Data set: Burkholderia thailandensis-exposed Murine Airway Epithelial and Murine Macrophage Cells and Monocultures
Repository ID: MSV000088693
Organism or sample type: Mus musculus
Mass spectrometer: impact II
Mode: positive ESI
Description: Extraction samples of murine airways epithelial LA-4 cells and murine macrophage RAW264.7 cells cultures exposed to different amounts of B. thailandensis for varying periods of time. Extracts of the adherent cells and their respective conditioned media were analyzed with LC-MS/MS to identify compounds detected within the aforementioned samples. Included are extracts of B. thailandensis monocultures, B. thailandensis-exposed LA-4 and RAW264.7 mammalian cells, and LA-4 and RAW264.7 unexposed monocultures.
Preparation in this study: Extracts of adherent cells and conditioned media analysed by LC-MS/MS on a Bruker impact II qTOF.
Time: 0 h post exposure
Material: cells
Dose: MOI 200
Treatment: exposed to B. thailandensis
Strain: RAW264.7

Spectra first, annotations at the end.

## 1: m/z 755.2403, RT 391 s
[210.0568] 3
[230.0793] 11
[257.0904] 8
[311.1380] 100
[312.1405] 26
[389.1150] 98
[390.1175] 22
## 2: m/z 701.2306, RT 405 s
[90.0554] 8 = C3H8NO2+
[160.0431] 75 = C6H10NO2S+
[176.0706] 3
[217.0653] 28
[234.0602] 5 = C8H12NO7+
[335.1070] 21 = C16H19N2O4S+
[367.1331] 100 = C17H23N2O5S+
## 3: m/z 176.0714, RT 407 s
[91.0545] 23 = C7H7+ loss of C3H3NO2
[98.0240] 20 = C4H4NO2+ loss of C6H6
[103.0546] 2 = C8H7+ loss of C2H3NO2
[176.0712] 100 = C10H10NO2+ precursor

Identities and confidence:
1 (755.2403): Composition C34H44N4NaO10S2+; not identified further. Another ion of the same compound would help confirm this.
2 (701.2306): Precursor ion composition C23H45N2O20S+; no structure assigned.
3 (176.0714): Composition C10H10NO2+; not identified further. May be an in-source fragment.
